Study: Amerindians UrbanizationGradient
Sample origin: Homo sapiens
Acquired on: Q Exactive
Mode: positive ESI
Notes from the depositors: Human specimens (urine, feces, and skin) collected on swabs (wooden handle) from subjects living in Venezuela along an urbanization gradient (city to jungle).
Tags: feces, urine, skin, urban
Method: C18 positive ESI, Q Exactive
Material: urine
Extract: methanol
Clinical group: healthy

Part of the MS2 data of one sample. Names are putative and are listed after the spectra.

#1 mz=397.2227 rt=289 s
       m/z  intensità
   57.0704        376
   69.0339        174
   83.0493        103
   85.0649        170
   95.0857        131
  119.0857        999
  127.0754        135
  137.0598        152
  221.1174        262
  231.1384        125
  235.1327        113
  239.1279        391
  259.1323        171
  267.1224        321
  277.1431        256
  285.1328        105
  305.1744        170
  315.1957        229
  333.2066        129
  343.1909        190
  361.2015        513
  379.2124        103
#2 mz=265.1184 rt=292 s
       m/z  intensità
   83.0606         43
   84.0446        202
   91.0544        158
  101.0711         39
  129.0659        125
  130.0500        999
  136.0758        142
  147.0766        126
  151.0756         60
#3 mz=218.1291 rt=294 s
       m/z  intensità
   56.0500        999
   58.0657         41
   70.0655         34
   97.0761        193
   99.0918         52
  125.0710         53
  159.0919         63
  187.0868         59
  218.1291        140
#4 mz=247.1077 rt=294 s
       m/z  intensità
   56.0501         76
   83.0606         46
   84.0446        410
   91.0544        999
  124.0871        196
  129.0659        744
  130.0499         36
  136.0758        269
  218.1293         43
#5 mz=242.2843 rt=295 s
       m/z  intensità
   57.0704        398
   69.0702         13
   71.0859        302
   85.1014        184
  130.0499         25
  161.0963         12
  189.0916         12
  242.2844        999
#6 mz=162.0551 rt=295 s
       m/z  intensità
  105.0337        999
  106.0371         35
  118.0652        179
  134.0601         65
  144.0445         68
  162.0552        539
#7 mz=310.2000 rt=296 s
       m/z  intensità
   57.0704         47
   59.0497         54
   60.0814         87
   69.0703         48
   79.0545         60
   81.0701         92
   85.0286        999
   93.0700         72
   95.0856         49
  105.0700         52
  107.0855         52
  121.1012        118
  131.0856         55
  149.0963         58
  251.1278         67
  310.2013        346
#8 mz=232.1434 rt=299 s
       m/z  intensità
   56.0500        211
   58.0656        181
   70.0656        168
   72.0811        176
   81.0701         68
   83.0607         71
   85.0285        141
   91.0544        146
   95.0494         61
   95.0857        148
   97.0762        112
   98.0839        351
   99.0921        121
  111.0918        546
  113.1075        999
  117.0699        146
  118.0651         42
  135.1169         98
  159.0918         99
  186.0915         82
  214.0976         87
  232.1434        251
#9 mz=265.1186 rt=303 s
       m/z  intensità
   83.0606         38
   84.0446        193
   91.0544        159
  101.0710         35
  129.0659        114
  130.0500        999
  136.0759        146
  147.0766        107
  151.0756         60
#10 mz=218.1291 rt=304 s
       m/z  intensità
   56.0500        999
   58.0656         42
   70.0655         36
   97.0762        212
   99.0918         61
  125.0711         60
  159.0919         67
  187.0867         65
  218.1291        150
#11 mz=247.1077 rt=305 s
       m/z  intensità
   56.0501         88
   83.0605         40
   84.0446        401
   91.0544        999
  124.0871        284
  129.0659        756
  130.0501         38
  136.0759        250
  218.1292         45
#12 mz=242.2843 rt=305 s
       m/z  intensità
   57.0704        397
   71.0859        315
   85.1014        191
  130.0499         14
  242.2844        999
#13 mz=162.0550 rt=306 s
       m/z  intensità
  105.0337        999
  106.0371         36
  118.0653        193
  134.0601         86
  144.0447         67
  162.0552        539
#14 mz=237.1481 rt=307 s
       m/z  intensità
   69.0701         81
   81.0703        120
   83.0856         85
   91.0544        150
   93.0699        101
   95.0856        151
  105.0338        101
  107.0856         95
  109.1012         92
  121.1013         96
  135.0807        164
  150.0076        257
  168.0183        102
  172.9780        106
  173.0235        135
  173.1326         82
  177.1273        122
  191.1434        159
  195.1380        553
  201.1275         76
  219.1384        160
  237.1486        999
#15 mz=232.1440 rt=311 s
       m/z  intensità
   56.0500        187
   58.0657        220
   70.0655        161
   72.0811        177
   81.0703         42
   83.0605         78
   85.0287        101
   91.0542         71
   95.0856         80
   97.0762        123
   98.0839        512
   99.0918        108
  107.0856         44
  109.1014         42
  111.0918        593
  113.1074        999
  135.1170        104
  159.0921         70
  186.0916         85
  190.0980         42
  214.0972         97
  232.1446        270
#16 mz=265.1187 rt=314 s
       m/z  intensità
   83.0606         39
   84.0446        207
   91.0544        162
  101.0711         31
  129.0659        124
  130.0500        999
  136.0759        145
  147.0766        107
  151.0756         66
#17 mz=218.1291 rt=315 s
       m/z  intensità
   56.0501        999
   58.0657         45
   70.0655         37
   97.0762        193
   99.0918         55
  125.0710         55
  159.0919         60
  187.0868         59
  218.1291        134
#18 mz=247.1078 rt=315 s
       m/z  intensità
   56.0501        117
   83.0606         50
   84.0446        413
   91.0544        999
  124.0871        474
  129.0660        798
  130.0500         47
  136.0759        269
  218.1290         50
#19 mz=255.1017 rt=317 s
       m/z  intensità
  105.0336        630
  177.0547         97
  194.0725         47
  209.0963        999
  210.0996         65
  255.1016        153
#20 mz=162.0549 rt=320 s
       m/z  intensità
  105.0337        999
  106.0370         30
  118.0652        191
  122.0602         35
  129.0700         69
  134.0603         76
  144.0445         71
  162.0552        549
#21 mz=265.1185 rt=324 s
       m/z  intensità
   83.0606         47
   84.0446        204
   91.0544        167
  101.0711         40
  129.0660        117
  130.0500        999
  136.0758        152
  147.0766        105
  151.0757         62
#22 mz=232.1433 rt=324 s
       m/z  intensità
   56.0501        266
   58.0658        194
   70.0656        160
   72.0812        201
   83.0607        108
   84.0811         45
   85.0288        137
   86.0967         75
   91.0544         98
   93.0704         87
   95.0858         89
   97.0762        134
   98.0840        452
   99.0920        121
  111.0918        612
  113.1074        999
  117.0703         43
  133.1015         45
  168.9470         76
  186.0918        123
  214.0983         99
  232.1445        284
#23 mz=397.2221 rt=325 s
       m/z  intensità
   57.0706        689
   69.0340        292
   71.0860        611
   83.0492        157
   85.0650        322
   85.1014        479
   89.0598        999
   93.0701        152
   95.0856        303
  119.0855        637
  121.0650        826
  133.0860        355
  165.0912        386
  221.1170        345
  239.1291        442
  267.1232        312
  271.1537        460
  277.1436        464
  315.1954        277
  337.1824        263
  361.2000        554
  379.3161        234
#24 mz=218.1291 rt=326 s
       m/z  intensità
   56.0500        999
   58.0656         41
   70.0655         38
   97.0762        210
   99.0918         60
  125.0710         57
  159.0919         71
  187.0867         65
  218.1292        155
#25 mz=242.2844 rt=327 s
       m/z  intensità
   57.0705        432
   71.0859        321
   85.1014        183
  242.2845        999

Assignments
1 (397.2227): The ion is C21H33O7+.
Annotated peaks: 57.0704 C4H9+ | 69.0339 C4H5O+ | 83.0493 C5H7O+ | 85.0649 C5H9O+ | 95.0857 C7H11+ | 119.0857 C9H11+ | 127.0754 C7H11O2+ | 137.0598 C8H9O2+ | 221.1174 C13H17O3+ | 231.1384 C15H19O2+ | 235.1327 C14H19O3+ | 239.1279 C13H19O4+ | 267.1224 C14H19O5+ | 277.1431 C16H21O4+ | 285.1328 C14H21O6+ | 305.1744 C18H25O4+ (loss of C3H8O3) | 315.1957 C20H27O3+ (loss of CH6O4) | 333.2066 C20H29O4+ (loss of CH2O2 + H2O) | 343.1909 C21H27O4+ (loss of 3 H2O) | 361.2015 C21H29O5+ (loss of 2 H2O) | 379.2124 C21H31O6+ (loss of H2O)
2 (265.1184): Phenylacetylglutamine, C13H16N2O4, [M+H]+, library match (level 2). SMILES C(CC(N)=O)C(NC(=O)Cc1ccccc1)C(=O)O.
Annotated peaks: 83.0606 C4H7N2+ | 84.0446 C4H6NO+ | 91.0544 C7H7+ benzyl/tropylium | 101.0711 C4H9N2O+ | 129.0659 C5H9N2O2+ | 130.0500 C5H8NO3+ | 136.0758 C8H10NO+ | 147.0766 C5H11N2O3+
3 (218.1291): Noramidopyrine, C12H15N3O, [M+H]+, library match (level 2). SMILES CNc1c(C)n(C)n(-c2ccccc2)c1=O Regioisomers cannot be ruled out by MS2.
Annotated peaks: 56.0500 C3H6N+ | 58.0657 C3H8N+ | 70.0655 C4H8N+ | 97.0761 C5H9N2+ | 159.0919 C10H11N2+ (loss of C2H5NO) | 218.1291 C12H16N3O+ (precursor)
4 (247.1077): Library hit: Antineoplaston A10; C13H14N2O3; [M+H]+; C1CC(NC(=O)Cc2ccccc2)C(=O)NC1=O.
Annotated peaks: 56.0501 C3H6N+ | 83.0606 C4H7N2+ | 84.0446 C4H6NO+ | 91.0544 C7H7+ benzyl/tropylium | 129.0659 C5H9N2O2+ | 136.0758 C8H10NO+
5 (242.2843): The ion is C16H36N+.
Annotated peaks: 57.0704 C4H9+ | 71.0859 C5H11+ | 85.1014 C6H13+ | 242.2844 C16H36N+ (precursor)
6 (162.0551): The ion is C9H8NO2+.
Annotated peaks: 105.0337 C7H5O+ (loss of C2H3NO) | 118.0652 C8H8N+ (loss of CO2) | 134.0601 C8H8NO+ (loss of CO) | 144.0445 C9H6NO+ (loss of H2O) | 162.0552 C9H8NO2+ (precursor)
7 (310.2000): Fragments are those of a acylcarnitine. Mass fits CAR 10:3, C17H27NO4, as [M+H]+. Double-bond position and branching are not determined.
Annotated peaks: 57.0704 C4H9+ | 59.0497 C3H7O+ | 60.0814 C3H10N+ | 69.0703 C5H9+ | 79.0545 C6H7+ | 81.0701 C6H9+ | 85.0286 C4H5O2+ | 93.0700 C7H9+ | 95.0856 C7H11+ | 105.0700 C8H9+ | 107.0855 C8H11+ | 121.1012 C9H13+ | 131.0856 C10H11+ | 149.0963 C10H13O+ | 251.1278 C14H19O4+ (loss of C3H9N) | 310.2013 C17H28NO4+ (precursor)
8 (232.1434): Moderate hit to Aminopyrine, Cc1c(N(C)C)c(=O)n(-c2ccccc2)n1C; C13H17N3O as [M+H]+. The formula is firmer than the structure.
Annotated peaks: 56.0500 C3H6N+ | 58.0656 C3H8N+ | 70.0656 C4H8N+ | 72.0811 C4H10N+ | 97.0762 C5H9N2+ | 99.0921 C5H11N2+ | 111.0918 C6H11N2+ | 113.1075 C6H13N2+ | 118.0651 C8H8N+ | 159.0918 C10H11N2+ (loss of C3H7NO) | 232.1434 C13H18N3O+ (precursor)
9 (265.1186): Level 2: Phenylacetylglutamine | C13H16N2O4 | [M+H]+ | NC(=O)CCC(NC(=O)Cc1ccccc1)C(=O)O Stereochemistry is not determined.
Annotated peaks: 83.0606 C4H7N2+ | 84.0446 C4H6NO+ | 91.0544 C7H7+ benzyl/tropylium | 101.0710 C4H9N2O+ | 129.0659 C5H9N2O2+ | 130.0500 C5H8NO3+ | 136.0759 C8H10NO+ | 147.0766 C5H11N2O3+
10 (218.1291): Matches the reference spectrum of Noramidopyrine. Formula C12H15N3O, ion [M+H]+, structure CNc1c(C)n(C)n(-c2ccccc2)c1=O.
Annotated peaks: 56.0500 C3H6N+ | 58.0656 C3H8N+ | 70.0655 C4H8N+ | 97.0762 C5H9N2+ | 159.0919 C10H11N2+ (loss of C2H5NO) | 218.1291 C12H16N3O+ (precursor)
11 (247.1077): [M+H]+ of Antineoplaston A10 (C13H14N2O3); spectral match. O=C1CCC(NC(=O)Cc2ccccc2)C(=O)N1.
Annotated peaks: 56.0501 C3H6N+ | 83.0605 C4H7N2+ | 84.0446 C4H6NO+ | 91.0544 C7H7+ benzyl/tropylium | 129.0659 C5H9N2O2+ | 136.0759 C8H10NO+
12 (242.2843): The ion is C16H36N+.
Annotated peaks: 57.0704 C4H9+ | 71.0859 C5H11+ | 85.1014 C6H13+ | 242.2844 C16H36N+ (precursor)
13 (162.0550): The ion is C9H8NO2+.
Annotated peaks: 105.0337 C7H5O+ (loss of C2H3NO) | 118.0653 C8H8N+ (loss of CO2) | 134.0601 C8H8NO+ (loss of CO) | 144.0447 C9H6NO+ (loss of H2O) | 162.0552 C9H8NO2+ (precursor)
14 (237.1481): The ion is C14H21O3+.
Annotated peaks: 69.0701 C5H9+ | 81.0703 C6H9+ | 83.0856 C6H11+ | 91.0544 C7H7+ | 93.0699 C7H9+ | 95.0856 C7H11+ | 105.0338 C7H5O+ | 107.0856 C8H11+ | 109.1012 C8H13+ | 121.1013 C9H13+ | 135.0807 C9H11O+ | 173.1326 C13H17+ (loss of CH2O2 + H2O) | 177.1273 C12H17O+ (loss of C2H4O2) | 191.1434 C13H19O+ (loss of CH2O2) | 195.1380 C12H19O2+ (loss of C2H2O) | 201.1275 C14H17O+ (loss of 2 H2O) | 219.1384 C14H19O2+ (loss of H2O) | 237.1486 C14H21O3+ (precursor)
15 (232.1440): C13H17N3O, [M+H]+: Aminopyrine or an isomer (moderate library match). Cc1c(N(C)C)c(=O)n(-c2ccccc2)n1C.
Annotated peaks: 56.0500 C3H6N+ | 58.0657 C3H8N+ | 70.0655 C4H8N+ | 72.0811 C4H10N+ | 97.0762 C5H9N2+ | 99.0918 C5H11N2+ | 111.0918 C6H11N2+ | 113.1074 C6H13N2+ | 159.0921 C10H11N2+ (loss of C3H7NO) | 232.1446 C13H18N3O+ (precursor)
16 (265.1187): [M+H]+ of Phenylacetylglutamine (C13H16N2O4); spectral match. NC(=O)CCC(NC(=O)Cc1ccccc1)C(=O)O.
Annotated peaks: 83.0606 C4H7N2+ | 84.0446 C4H6NO+ | 91.0544 C7H7+ benzyl/tropylium | 101.0711 C4H9N2O+ | 129.0659 C5H9N2O2+ | 130.0500 C5H8NO3+ | 136.0759 C8H10NO+ | 147.0766 C5H11N2O3+
17 (218.1291): [M+H]+, C12H15N3O, CNc1c(C)n(C)n(-c2ccccc2)c1=O, Noramidopyrine [level 2].
Annotated peaks: 56.0501 C3H6N+ | 58.0657 C3H8N+ | 70.0655 C4H8N+ | 97.0762 C5H9N2+ | 159.0919 C10H11N2+ (loss of C2H5NO) | 218.1291 C12H16N3O+ (precursor)
18 (247.1078): Putatively Antineoplaston A10 (C13H14N2O3, [M+H]+): O=C1CCC(NC(=O)Cc2ccccc2)C(=O)N1 Stereochemistry is not determined.
Annotated peaks: 56.0501 C3H6N+ | 83.0606 C4H7N2+ | 84.0446 C4H6NO+ | 91.0544 C7H7+ benzyl/tropylium | 129.0660 C5H9N2O2+ | 136.0759 C8H10NO+
19 (255.1017): C16H14O3, seen as [M+H]+. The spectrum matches Ketoprofen, CC(C(=O)O)c1cccc(C(=O)c2ccccc2)c1 (MSI level 2).
Annotated peaks: 105.0336 C7H5O+ benzoyl | 177.0547 C10H9O3+ (loss of C6H6) | 209.0963 C15H13O+ (loss of CH2O2) | 255.1016 C16H15O3+ (precursor)
20 (162.0549): The ion is C9H8NO2+.
Annotated peaks: 105.0337 C7H5O+ (loss of C2H3NO) | 118.0652 C8H8N+ (loss of CO2) | 134.0603 C8H8NO+ (loss of CO) | 144.0445 C9H6NO+ (loss of H2O) | 162.0552 C9H8NO2+ (precursor)
21 (265.1185): Phenylacetylglutamine, C13H16N2O4, [M+H]+, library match (level 2). SMILES NC(=O)CCC(NC(=O)Cc1ccccc1)C(=O)O.
Annotated peaks: 83.0606 C4H7N2+ | 84.0446 C4H6NO+ | 91.0544 C7H7+ benzyl/tropylium | 101.0711 C4H9N2O+ | 129.0660 C5H9N2O2+ | 130.0500 C5H8NO3+ | 136.0758 C8H10NO+ | 147.0766 C5H11N2O3+
22 (232.1433): Formula C13H17N3O, ion [M+H]+. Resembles Aminopyrine (Cc1c(N(C)C)c(=O)n(-c2ccccc2)n1C) but not peak for peak; possibly an isomer.
Annotated peaks: 56.0501 C3H6N+ | 58.0658 C3H8N+ | 70.0656 C4H8N+ | 72.0812 C4H10N+ | 83.0607 C4H7N2+ | 84.0811 C5H10N+ | 97.0762 C5H9N2+ | 99.0920 C5H11N2+ | 111.0918 C6H11N2+ | 113.1074 C6H13N2+ | 232.1445 C13H18N3O+ (precursor)
23 (397.2221): Best formula C21H32O7 as [M+H]+; not identified further.
Annotated peaks: 57.0706 C4H9+ | 69.0340 C4H5O+ | 71.0860 C5H11+ | 83.0492 C5H7O+ | 85.0650 C5H9O+ | 85.1014 C6H13+ | 89.0598 C4H9O2+ | 93.0701 C7H9+ | 95.0856 C7H11+ | 119.0855 C9H11+ | 121.0650 C8H9O+ | 133.0860 C6H13O3+ | 165.0912 C10H13O2+ | 221.1170 C13H17O3+ | 239.1291 C13H19O4+ | 267.1232 C14H19O5+ | 271.1537 C14H23O5+ | 277.1436 C16H21O4+ | 315.1954 C20H27O3+ (loss of CH6O4) | 361.2000 C21H29O5+ (loss of 2 H2O)
24 (218.1291): Neutral formula C12H15N3O ([M+H]+); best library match Noramidopyrine, SMILES Cc1c(NC)c(=O)n(-c2ccccc2)n1C.
Annotated peaks: 56.0500 C3H6N+ | 58.0656 C3H8N+ | 70.0655 C4H8N+ | 97.0762 C5H9N2+ | 159.0919 C10H11N2+ (loss of C2H5NO) | 218.1292 C12H16N3O+ (precursor)
25 (242.2844): The ion is C16H36N+.
Annotated peaks: 57.0705 C4H9+ | 71.0859 C5H11+ | 85.1014 C6H13+ | 242.2845 C16H36N+ (precursor)
